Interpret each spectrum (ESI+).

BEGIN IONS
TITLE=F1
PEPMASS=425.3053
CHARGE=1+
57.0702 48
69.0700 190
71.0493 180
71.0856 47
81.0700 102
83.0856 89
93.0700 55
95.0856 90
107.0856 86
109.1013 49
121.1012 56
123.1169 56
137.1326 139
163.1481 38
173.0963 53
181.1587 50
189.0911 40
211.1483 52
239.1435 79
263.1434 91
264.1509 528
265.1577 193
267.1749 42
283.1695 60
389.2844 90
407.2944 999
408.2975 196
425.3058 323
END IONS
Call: Composition C28H41O3+; not identified further. Confidence 0.95. Retention 6.9 min.
Assigned peaks: 57.0702 C4H9+; 69.0700 C5H9+; 71.0493 C4H7O+; 71.0856 C5H11+; 81.0700 C6H9+; 83.0856 C6H11+; 93.0700 C7H9+; 95.0856 C7H11+; 107.0856 C8H11+; 109.1013 C8H13+; 121.1012 C9H13+; 123.1169 C9H15+; 137.1326 C10H17+; 173.0963 C12H13O+; 181.1587 C12H21O+; 189.0911 C12H13O2+; 211.1483 C16H19+; 239.1435 C17H19O+; 264.1509 C19H20O+•; 267.1749 C19H23O+; 283.1695 C19H23O2+; 389.2844 C28H37O+ (2 H2O lost); 407.2944 C28H39O2+ (H2O lost); 425.3058 C28H41O3+ (precursor)

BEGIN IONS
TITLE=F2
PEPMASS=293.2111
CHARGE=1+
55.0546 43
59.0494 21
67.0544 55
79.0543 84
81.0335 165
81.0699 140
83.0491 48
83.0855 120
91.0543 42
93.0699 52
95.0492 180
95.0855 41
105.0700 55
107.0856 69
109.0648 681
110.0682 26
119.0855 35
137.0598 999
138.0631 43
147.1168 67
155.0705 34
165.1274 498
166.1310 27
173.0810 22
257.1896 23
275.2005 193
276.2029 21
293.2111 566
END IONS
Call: Composition C18H29O3+; not identified further. Confidence 0.99. Retention 6.7 min.
Assigned peaks: 55.0546 C4H7+; 67.0544 C5H7+; 79.0543 C6H7+; 81.0335 C5H5O+; 81.0699 C6H9+; 83.0491 C5H7O+; 83.0855 C6H11+; 91.0543 C7H7+; 93.0699 C7H9+; 95.0492 C6H7O+; 95.0855 C7H11+; 105.0700 C8H9+; 107.0856 C8H11+; 109.0648 C7H9O+; 137.0598 C8H9O2+; 147.1168 C11H15+; 165.1274 C11H17O+; 275.2005 C18H27O2+ (H2O lost); 293.2111 C18H29O3+ (precursor)

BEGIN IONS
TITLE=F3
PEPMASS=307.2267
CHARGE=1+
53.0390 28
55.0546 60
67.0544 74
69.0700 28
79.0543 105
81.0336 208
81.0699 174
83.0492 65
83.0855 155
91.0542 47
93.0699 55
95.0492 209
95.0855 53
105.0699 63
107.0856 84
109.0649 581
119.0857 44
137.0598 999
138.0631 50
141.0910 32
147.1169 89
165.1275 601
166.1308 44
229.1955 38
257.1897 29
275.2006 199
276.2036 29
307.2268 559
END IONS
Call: Composition C19H31O3+; not identified further. Confidence 1.00. Retention 6.6 min.
Assigned peaks: 55.0546 C4H7+; 67.0544 C5H7+; 79.0543 C6H7+; 81.0336 C5H5O+; 81.0699 C6H9+; 83.0492 C5H7O+; 83.0855 C6H11+; 91.0542 C7H7+; 93.0699 C7H9+; 95.0492 C6H7O+; 95.0855 C7H11+; 105.0699 C8H9+; 107.0856 C8H11+; 109.0649 C7H9O+; 119.0857 C9H11+; 137.0598 C8H9O2+; 147.1169 C11H15+; 165.1275 C11H17O+; 275.2006 C18H27O2+ (CH4O lost); 307.2268 C19H31O3+ (precursor)

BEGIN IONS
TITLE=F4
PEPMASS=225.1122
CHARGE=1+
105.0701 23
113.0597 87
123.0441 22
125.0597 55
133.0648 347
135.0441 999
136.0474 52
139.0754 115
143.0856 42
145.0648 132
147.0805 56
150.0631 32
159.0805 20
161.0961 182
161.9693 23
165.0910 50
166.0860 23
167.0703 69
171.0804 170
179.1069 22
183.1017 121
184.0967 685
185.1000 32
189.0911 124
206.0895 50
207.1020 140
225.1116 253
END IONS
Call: Likely formula C12H16O4 ([M+H]+, ion C12H17O4+). Confidence 0.96. Retention 6.7 min.
Assigned peaks: 113.0597 C6H9O2+; 125.0597 C7H9O2+; 133.0648 C9H9O+ (C3H8O3 lost); 135.0441 C8H7O2+ (C4H10O2 lost); 139.0754 C8H11O2+ (C4H6O2 lost); 143.0856 C11H11+ (CH6O4 lost); 145.0648 C10H9O+ (C2H8O3 lost); 147.0805 C10H11O+ (C2H6O3 lost); 161.0961 C11H13O+ (CH2O2 + H2O lost); 165.0910 C10H13O2+ (C2H4O2 lost); 167.0703 C9H11O3+ (C3H6O lost); 171.0804 C12H11O+ (3 H2O lost); 183.1017 C10H15O3+ (C2H2O lost); 189.0911 C12H13O2+ (2 H2O lost); 207.1020 C12H15O3+ (H2O lost); 225.1116 C12H17O4+ (precursor)

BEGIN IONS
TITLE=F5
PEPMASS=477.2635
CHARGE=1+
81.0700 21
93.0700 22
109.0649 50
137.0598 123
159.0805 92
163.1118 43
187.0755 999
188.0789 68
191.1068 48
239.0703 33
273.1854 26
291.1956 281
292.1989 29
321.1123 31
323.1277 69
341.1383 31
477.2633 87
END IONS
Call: Tentative composition C30H37O5+. Confidence 0.82. Retention 6.9 min.
Assigned peaks: 109.0649 C7H9O+; 137.0598 C8H9O2+; 159.0805 C11H11O+; 163.1118 C11H15O+; 187.0755 C12H11O2+; 191.1068 C12H15O2+; 291.1956 C18H27O3+; 323.1277 C20H19O4+; 477.2633 C30H37O5+ (precursor)

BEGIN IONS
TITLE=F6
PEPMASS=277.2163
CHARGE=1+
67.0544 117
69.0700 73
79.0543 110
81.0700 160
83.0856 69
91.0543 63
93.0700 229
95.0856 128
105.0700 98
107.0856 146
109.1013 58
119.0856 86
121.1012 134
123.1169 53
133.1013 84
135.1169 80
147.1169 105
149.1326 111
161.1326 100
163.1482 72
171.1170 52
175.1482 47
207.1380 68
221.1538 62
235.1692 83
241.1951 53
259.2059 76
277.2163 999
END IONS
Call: Composition C18H29O2+; not identified further. Confidence 1.00. Retention 6.8 min.
Assigned peaks: 67.0544 C5H7+; 69.0700 C5H9+; 79.0543 C6H7+; 81.0700 C6H9+; 83.0856 C6H11+; 91.0543 C7H7+; 93.0700 C7H9+; 95.0856 C7H11+; 105.0700 C8H9+; 107.0856 C8H11+; 109.1013 C8H13+; 119.0856 C9H11+; 121.1012 C9H13+; 123.1169 C9H15+; 133.1013 C10H13+; 135.1169 C10H15+; 147.1169 C11H15+; 149.1326 C11H17+; 161.1326 C12H17+; 163.1482 C12H19+; 175.1482 C13H19+; 207.1380 C13H19O2+ (C5H10 lost); 221.1538 C14H21O2+ (C4H8 lost); 235.1692 C15H23O2+ (C3H6 lost); 241.1951 C18H25+ (2 H2O lost); 259.2059 C18H27O+ (H2O lost); 277.2163 C18H29O2+ (precursor)

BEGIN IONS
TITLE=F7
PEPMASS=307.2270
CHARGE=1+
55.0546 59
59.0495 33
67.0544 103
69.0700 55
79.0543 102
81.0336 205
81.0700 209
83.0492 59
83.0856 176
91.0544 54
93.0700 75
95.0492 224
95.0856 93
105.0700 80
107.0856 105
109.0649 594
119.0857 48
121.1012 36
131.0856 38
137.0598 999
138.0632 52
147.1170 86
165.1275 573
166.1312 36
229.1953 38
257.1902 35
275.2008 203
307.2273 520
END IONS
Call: Composition C19H31O3+; not identified further. Confidence 1.00. Retention 6.8 min.
Assigned peaks: 55.0546 C4H7+; 67.0544 C5H7+; 69.0700 C5H9+; 79.0543 C6H7+; 81.0336 C5H5O+; 81.0700 C6H9+; 83.0492 C5H7O+; 83.0856 C6H11+; 91.0544 C7H7+; 93.0700 C7H9+; 95.0492 C6H7O+; 95.0856 C7H11+; 105.0700 C8H9+; 107.0856 C8H11+; 109.0649 C7H9O+; 119.0857 C9H11+; 137.0598 C8H9O2+; 147.1170 C11H15+; 165.1275 C11H17O+; 275.2008 C18H27O2+ (CH4O lost); 307.2273 C19H31O3+ (precursor)

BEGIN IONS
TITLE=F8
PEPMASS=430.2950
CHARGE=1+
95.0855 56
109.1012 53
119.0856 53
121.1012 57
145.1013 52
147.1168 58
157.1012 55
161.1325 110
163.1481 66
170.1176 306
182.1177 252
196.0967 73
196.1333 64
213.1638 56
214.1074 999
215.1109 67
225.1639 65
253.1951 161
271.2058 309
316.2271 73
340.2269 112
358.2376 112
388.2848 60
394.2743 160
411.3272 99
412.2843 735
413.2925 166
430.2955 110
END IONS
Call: C26H39NO4, [M+H]+: Oc1c(C(=O)C2C3C(C)CC(C)CC3C=CC2C2(C)OC2C)c(O)c(C(C)CC)n1C or an isomer (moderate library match). Retention 6.6 min.
Assigned peaks: 95.0855 C7H11+; 109.1012 C8H13+; 119.0856 C9H11+; 121.1012 C9H13+; 145.1013 C11H13+; 147.1168 C11H15+; 161.1325 C12H17+; 163.1481 C12H19+; 170.1176 C9H16NO2+; 182.1177 C10H16NO2+; 196.0967 C10H14NO3+; 196.1333 C11H18NO2+; 213.1638 C16H21+; 214.1074 C10H16NO4+; 225.1639 C17H21+; 316.2271 C20H30NO2+; 340.2269 C22H30NO2+ (C4H10O2 lost); 358.2376 C22H32NO3+ (C4H8O lost); 388.2848 C24H38NO3+ (C2H2O lost); 394.2743 C26H36NO2+ (2 H2O lost); 412.2843 C26H38NO3+ (H2O lost); 430.2955 C26H40NO4+ (precursor)

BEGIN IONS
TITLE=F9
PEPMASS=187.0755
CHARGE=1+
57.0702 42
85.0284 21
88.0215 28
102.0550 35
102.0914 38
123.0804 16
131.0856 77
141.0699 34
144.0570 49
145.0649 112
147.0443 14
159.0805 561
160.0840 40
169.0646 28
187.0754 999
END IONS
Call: Composition C12H11O2+; not identified further. Confidence 1.00. Retention 6.9 min.
Assigned peaks: 131.0856 C10H11+ (C2O2 lost); 141.0699 C11H9+ (CH2O2 lost); 145.0649 C10H9O+ (C2H2O lost); 159.0805 C11H11O+ (CO lost); 169.0646 C12H9O+ (H2O lost); 187.0754 C12H11O2+ (precursor)

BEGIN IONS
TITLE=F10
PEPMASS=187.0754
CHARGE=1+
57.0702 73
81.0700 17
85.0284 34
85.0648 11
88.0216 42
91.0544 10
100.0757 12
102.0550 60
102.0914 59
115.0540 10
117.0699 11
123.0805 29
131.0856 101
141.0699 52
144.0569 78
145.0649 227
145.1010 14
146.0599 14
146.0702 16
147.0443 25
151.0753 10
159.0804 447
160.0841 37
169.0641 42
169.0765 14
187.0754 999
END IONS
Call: Composition C12H11O2+; not identified further. Confidence 1.00. Retention 6.8 min.
Assigned peaks: 85.0284 C4H5O2+; 131.0856 C10H11+ (C2O2 lost); 141.0699 C11H9+ (CH2O2 lost); 144.0569 C10H8O+•; 145.0649 C10H9O+ (C2H2O lost); 147.0443 C9H7O2+ (C3H4 lost); 159.0804 C11H11O+ (CO lost); 169.0641 C12H9O+ (H2O lost); 187.0754 C12H11O2+ (precursor)

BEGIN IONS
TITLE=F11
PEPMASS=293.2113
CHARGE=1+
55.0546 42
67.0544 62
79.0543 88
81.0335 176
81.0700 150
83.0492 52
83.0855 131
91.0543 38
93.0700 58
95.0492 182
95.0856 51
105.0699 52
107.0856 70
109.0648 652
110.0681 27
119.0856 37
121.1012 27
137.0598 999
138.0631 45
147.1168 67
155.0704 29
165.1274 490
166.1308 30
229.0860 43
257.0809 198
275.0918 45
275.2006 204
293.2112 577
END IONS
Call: Composition C18H29O3+; not identified further. Confidence 0.99. Retention 6.9 min.
Assigned peaks: 55.0546 C4H7+; 67.0544 C5H7+; 79.0543 C6H7+; 81.0335 C5H5O+; 81.0700 C6H9+; 83.0492 C5H7O+; 83.0855 C6H11+; 93.0700 C7H9+; 95.0492 C6H7O+; 95.0856 C7H11+; 105.0699 C8H9+; 107.0856 C8H11+; 109.0648 C7H9O+; 137.0598 C8H9O2+; 147.1168 C11H15+; 165.1274 C11H17O+; 275.2006 C18H27O2+ (H2O lost); 293.2112 C18H29O3+ (precursor)

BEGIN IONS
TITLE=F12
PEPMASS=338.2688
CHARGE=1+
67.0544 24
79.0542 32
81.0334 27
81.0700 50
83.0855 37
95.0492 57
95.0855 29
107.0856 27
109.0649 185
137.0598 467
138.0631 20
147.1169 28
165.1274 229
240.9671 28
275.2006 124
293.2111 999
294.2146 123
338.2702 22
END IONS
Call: Composition C20H36NO3+; not identified further. Confidence 0.99. Retention 6.7 min.
Assigned peaks: 81.0700 C6H9+; 95.0492 C6H7O+; 109.0649 C7H9O+; 137.0598 C8H9O2+; 165.1274 C11H17O+; 275.2006 C18H27O2+ (C2H9NO lost); 293.2111 C18H29O3+ (C2H7N lost); 338.2702 C20H36NO3+ (precursor)

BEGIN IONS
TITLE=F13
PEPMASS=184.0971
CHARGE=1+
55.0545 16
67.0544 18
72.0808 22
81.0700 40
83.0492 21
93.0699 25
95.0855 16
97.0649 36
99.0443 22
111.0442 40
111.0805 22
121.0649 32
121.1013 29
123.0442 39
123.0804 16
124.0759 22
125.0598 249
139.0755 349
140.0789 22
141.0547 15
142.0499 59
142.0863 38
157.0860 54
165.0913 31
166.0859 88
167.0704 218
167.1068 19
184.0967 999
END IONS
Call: Likely formula C9H13NO3 ([M+H]+, ion C9H14NO3+). Confidence 0.91. Retention 6.9 min.
Assigned peaks: 55.0545 C4H7+; 67.0544 C5H7+; 72.0808 C4H10N+; 81.0700 C6H9+; 83.0492 C5H7O+; 93.0699 C7H9+ (C2H5NO3 lost); 95.0855 C7H11+ (C2H3NO3 lost); 97.0649 C6H9O+ (C3H5NO2 lost); 99.0443 C5H7O2+ (C4H7NO lost); 111.0442 C6H7O2+ (C3H7NO lost); 111.0805 C7H11O+ (C2H3NO2 lost); 121.0649 C8H9O+ (CH5NO2 lost); 123.0442 C7H7O2+ (C2H7NO lost); 123.0804 C8H11O+ (CH3NO2 lost); 124.0759 C7H10NO+ (C2H4O2 lost); 125.0598 C7H9O2+ (C2H5NO lost); 139.0755 C8H11O2+ (CH3NO lost); 141.0547 C7H9O3+ (C2H5N lost); 142.0499 C6H8NO3+ (C3H6 lost); 142.0863 C7H12NO2+ (C2H2O lost); 157.0860 C8H13O3+ (HCN lost); 166.0859 C9H12NO2+ (H2O lost); 167.0704 C9H11O3+ (NH3 lost); 184.0967 C9H14NO3+ (precursor)
Structure candidates for C9H13NO3 [M+H]+, most likely first: 3-Aipta, CC(=O)C1=C(O)C(C(C)C)NC1=O: 15%; something else: 85%

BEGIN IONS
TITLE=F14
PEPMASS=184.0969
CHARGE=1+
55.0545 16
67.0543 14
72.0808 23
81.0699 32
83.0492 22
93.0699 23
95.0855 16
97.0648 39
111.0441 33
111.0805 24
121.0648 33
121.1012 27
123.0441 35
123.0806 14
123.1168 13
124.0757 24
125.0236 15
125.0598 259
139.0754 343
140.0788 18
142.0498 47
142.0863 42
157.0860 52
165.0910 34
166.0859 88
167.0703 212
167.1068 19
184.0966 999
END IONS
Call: Composition C9H14NO3+; not identified further. Confidence 1.00. Retention 6.7 min.
Assigned peaks: 55.0545 C4H7+; 67.0543 C5H7+; 72.0808 C4H10N+; 81.0699 C6H9+; 83.0492 C5H7O+; 93.0699 C7H9+ (C2H5NO3 lost); 95.0855 C7H11+ (C2H3NO3 lost); 97.0648 C6H9O+ (C3H5NO2 lost); 111.0441 C6H7O2+ (C3H7NO lost); 111.0805 C7H11O+ (C2H3NO2 lost); 121.0648 C8H9O+ (CH5NO2 lost); 123.0441 C7H7O2+ (C2H7NO lost); 124.0757 C7H10NO+ (C2H4O2 lost); 125.0236 C6H5O3+ (C3H9N lost); 125.0598 C7H9O2+ (C2H5NO lost); 139.0754 C8H11O2+ (CH3NO lost); 142.0498 C6H8NO3+ (C3H6 lost); 142.0863 C7H12NO2+ (C2H2O lost); 157.0860 C8H13O3+ (HCN lost); 166.0859 C9H12NO2+ (H2O lost); 167.0703 C9H11O3+ (NH3 lost); 184.0966 C9H14NO3+ (precursor)

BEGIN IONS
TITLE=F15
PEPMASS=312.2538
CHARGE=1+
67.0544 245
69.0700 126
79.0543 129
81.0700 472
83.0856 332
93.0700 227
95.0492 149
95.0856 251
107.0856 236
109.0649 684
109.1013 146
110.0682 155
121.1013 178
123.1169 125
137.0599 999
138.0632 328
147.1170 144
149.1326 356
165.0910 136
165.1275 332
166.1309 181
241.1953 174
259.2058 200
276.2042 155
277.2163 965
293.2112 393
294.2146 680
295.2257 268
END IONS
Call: Likely formula C18H30O3 ([M+NH4]+, ion C18H34NO3+). Confidence 0.99. Retention 6.8 min.
Assigned peaks: 67.0544 C5H7+; 69.0700 C5H9+; 79.0543 C6H7+; 81.0700 C6H9+; 83.0856 C6H11+; 93.0700 C7H9+; 95.0492 C6H7O+; 95.0856 C7H11+; 107.0856 C8H11+; 109.0649 C7H9O+; 109.1013 C8H13+; 121.1013 C9H13+; 123.1169 C9H15+; 137.0599 C8H9O2+; 147.1170 C11H15+; 149.1326 C11H17+; 165.0910 C10H13O2+; 165.1275 C11H17O+; 241.1953 C18H25+ (H9NO3 lost); 259.2058 C18H27O+ (2 H2O + NH3 lost); 277.2163 C18H29O2+ (H2O + NH3 lost)

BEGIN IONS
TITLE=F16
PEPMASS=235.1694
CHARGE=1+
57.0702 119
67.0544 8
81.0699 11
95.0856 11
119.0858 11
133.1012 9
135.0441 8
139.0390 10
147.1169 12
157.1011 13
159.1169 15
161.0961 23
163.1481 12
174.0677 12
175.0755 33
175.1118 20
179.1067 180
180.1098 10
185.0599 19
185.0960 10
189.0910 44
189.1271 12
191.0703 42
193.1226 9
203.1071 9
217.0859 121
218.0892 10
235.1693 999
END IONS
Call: Likely formula C15H22O2 ([M+H]+, ion C15H23O2+). Confidence 0.96. Retention 6.8 min.
Assigned peaks: 57.0702 C4H9+; 67.0544 C5H7+; 81.0699 C6H9+; 95.0856 C7H11+; 119.0858 C9H11+; 133.1012 C10H13+; 135.0441 C8H7O2+; 147.1169 C11H15+ (C4H8O2 lost); 157.1011 C12H13+ (C3H10O2 lost); 159.1169 C12H15+ (C3H8O2 lost); 161.0961 C11H13O+ (C4H10O lost); 163.1481 C12H19+ (C3H4O2 lost); 175.1118 C12H15O+ (C3H8O lost); 179.1067 C11H15O2+ (C4H8 lost); 189.1271 C13H17O+ (C2H6O lost); 193.1226 C12H17O2+ (C3H6 lost); 235.1693 C15H23O2+ (precursor)
Structure candidates for C15H22O2 [M+H]+, most likely first: 3,5-Ditert-butyl-4-hydroxybenzaldehyde, CC(C)(C)c1cc(C=O)cc(C(C)(C)C)c1O: 38%; 3,5-Di-tert-butylsalicylaldehyde, CC(C)(C)c1cc(C=O)c(O)c(C(C)(C)C)c1: 19%; 3,5-Di-tert-butylbenzoic acid, CC(C)(C)c1cc(C(=O)O)cc(C(C)(C)C)c1: 4%; something else: 39%

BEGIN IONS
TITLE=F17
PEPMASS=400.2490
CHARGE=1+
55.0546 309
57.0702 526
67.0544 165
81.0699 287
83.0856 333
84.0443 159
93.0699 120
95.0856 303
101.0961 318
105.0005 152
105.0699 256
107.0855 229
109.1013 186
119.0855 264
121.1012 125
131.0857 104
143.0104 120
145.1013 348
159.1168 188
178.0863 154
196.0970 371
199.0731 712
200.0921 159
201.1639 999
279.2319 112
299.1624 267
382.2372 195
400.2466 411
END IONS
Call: Likely formula C24H33NO4 ([M+H]+, ion C24H34NO4+). Confidence 0.92. Retention 6.7 min.
Assigned peaks: 55.0546 C4H7+; 57.0702 C4H9+; 67.0544 C5H7+; 81.0699 C6H9+; 83.0856 C6H11+; 84.0443 C4H6NO+; 93.0699 C7H9+; 95.0856 C7H11+; 101.0961 C6H13O+; 105.0699 C8H9+; 107.0855 C8H11+; 109.1013 C8H13+; 119.0855 C9H11+; 121.1012 C9H13+; 131.0857 C10H11+; 145.1013 C11H13+; 159.1168 C12H15+; 178.0863 C10H12NO2+; 196.0970 C10H14NO3+; 200.0921 C9H14NO4+; 201.1639 C15H21+; 279.2319 C18H31O2+; 382.2372 C24H32NO3+ (H2O lost); 400.2466 C24H34NO4+ (precursor)
Structure candidates for C24H33NO4 [M+H]+, most likely first: Altersetin, CC=CC=CC1C=CC2CC(C)CCC2C1(C)C(O)=C1C(=O)NC(C(C)O)C1=O: 30%; CC=CC=CC1C=CC2CC(C)CCC2C1(C)C(O)=C1C(=O)C(CO)N(C)C1=O: 18%; something else: 52%

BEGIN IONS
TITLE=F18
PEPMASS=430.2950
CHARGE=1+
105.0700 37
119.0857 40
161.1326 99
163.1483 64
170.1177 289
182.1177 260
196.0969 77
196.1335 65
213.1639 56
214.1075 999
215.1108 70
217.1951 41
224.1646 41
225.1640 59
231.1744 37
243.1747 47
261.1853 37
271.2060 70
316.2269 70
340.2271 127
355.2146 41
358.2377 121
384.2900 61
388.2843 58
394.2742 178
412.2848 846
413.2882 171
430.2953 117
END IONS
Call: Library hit: C(=O)(c1c(O)c(C(C)CC)n(C)c1O)C1C2C(C)CC(C)CC2C=CC1C1(C)OC1C; C26H39NO4; [M+H]+. Retention 6.8 min.
Assigned peaks: 105.0700 C8H9+; 119.0857 C9H11+; 161.1326 C12H17+; 163.1483 C12H19+; 170.1177 C9H16NO2+ from *c1c(O)c(C(C)CC)n(C)c1O; 182.1177 C10H16NO2+; 196.0969 C10H14NO3+ from *C(=O)c1c(O)c(C(C)CC)n(C)c1O; 196.1335 C11H18NO2+; 213.1639 C16H21+; 214.1075 C10H16NO4+; 217.1951 C16H25+; 224.1646 C13H22NO2+; 225.1640 C17H21+; 231.1744 C16H23O+; 243.1747 C17H23O+; 261.1853 C17H25O2+ from *C(=O)C1C2C(C)CC(C)CC2C=CC1C1(C)OC1C; 316.2269 C20H30NO2+; 340.2271 C22H30NO2+ (C4H10O2 lost); 358.2377 C22H32NO3+ from *C1C=CC2CC(C)CC(C)C2C1C(=O)c1c(O)c(C(C)CC)n(C)c1O; 384.2900 C25H38NO2+ (CH2O2 lost); 388.2843 C24H38NO3+ (C2H2O lost); 394.2742 C26H36NO2+ (2 H2O lost); 412.2848 C26H38NO3+ (H2O lost); 430.2953 C26H40NO4+ (precursor)

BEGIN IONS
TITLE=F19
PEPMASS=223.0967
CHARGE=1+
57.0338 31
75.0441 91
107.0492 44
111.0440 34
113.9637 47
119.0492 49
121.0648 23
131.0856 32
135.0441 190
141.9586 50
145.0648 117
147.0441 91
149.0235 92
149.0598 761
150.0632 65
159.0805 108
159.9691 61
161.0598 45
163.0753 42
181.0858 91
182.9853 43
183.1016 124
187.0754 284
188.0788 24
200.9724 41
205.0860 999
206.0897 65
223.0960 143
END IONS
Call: Likely formula C12H14O4 ([M+H]+, ion C12H15O4+). Confidence 0.99. Retention 6.9 min.
Assigned peaks: 75.0441 C3H7O2+; 107.0492 C7H7O+; 119.0492 C8H7O+; 135.0441 C8H7O2+ (C4H8O2 lost); 145.0648 C10H9O+ (C2H6O3 lost); 147.0441 C9H7O2+ (C3H8O2 lost); 149.0235 C8H5O3+ (C4H10O lost); 149.0598 C9H9O2+ (C3H6O2 lost); 159.0805 C11H11O+ (CH2O2 + H2O lost); 161.0598 C10H9O2+ (C2H6O2 lost); 163.0753 C10H11O2+ (C2H4O2 lost); 181.0858 C10H13O3+ (C2H2O lost); 187.0754 C12H11O2+ (2 H2O lost); 205.0860 C12H13O3+ (H2O lost); 223.0960 C12H15O4+ (precursor)

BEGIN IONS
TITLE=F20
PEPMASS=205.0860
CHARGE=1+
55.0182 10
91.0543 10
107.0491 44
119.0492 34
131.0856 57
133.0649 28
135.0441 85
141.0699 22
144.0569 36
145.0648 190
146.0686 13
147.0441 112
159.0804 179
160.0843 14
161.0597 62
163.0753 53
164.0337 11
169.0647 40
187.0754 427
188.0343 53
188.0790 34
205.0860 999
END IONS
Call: Level 3: related to the [M+H-H2O]+ ion of 8-hydroxy-3-(4-oxopentyl)-3,4-dihydroisochromen-1-one, CC(=O)CCCC1Cc2cccc(O)c2C(=O)O1, with -C2H2 (-26.0157 Da). Ion formula C12H13O3+. Treat the relationship as a lead only. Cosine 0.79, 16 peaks. Retention 6.8 min.
Assigned peaks: 55.0182 C3H3O+; 107.0491 C7H7O+ (C5H6O2 lost); 119.0492 C8H7O+ (C4H6O2 lost); 131.0856 C10H11+ (C2H2O3 lost); 133.0649 C9H9O+ (C3H4O2 lost); 135.0441 C8H7O2+ (C4H6O lost); 141.0699 C11H9+ (CH2O2 + H2O lost); 145.0648 C10H9O+ (C2H4O2 lost); 147.0441 C9H7O2+ (C3H6O lost); 159.0804 C11H11O+ (CH2O2 lost); 161.0597 C10H9O2+ (C2H4O lost); 163.0753 C10H11O2+ (C2H2O lost); 169.0647 C12H9O+ (2 H2O lost); 187.0754 C12H11O2+ (H2O lost); 205.0860 C12H13O3+ (precursor)

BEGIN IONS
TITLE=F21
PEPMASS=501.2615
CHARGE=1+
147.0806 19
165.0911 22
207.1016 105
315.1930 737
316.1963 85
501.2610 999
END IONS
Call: No confident match or formula. Retention 6.8 min.

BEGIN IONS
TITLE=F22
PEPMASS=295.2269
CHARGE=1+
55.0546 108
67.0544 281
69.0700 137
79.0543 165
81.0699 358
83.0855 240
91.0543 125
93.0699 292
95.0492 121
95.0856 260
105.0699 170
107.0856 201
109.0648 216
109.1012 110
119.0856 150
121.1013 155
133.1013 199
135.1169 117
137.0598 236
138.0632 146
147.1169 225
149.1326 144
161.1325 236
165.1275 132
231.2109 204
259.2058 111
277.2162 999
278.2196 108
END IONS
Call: Composition C18H31O3+; not identified further. Confidence 1.00. Retention 6.8 min.
Assigned peaks: 55.0546 C4H7+; 67.0544 C5H7+; 69.0700 C5H9+; 79.0543 C6H7+; 81.0699 C6H9+; 83.0855 C6H11+; 91.0543 C7H7+; 93.0699 C7H9+; 95.0492 C6H7O+; 95.0856 C7H11+; 105.0699 C8H9+; 107.0856 C8H11+; 109.0648 C7H9O+; 109.1012 C8H13+; 119.0856 C9H11+; 121.1013 C9H13+; 133.1013 C10H13+; 135.1169 C10H15+; 137.0598 C8H9O2+; 147.1169 C11H15+; 149.1326 C11H17+; 161.1325 C12H17+; 165.1275 C11H17O+; 231.2109 C17H27+ (CH2O2 + H2O lost); 259.2058 C18H27O+ (2 H2O lost); 277.2162 C18H29O2+ (H2O lost)

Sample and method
Organism or sample type: Alternaria
Mass spectrometer: Q Exactive
Sample: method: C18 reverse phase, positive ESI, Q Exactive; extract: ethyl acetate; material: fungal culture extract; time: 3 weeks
Title: Chemical and Genetic Fungal Diversity
MassIVE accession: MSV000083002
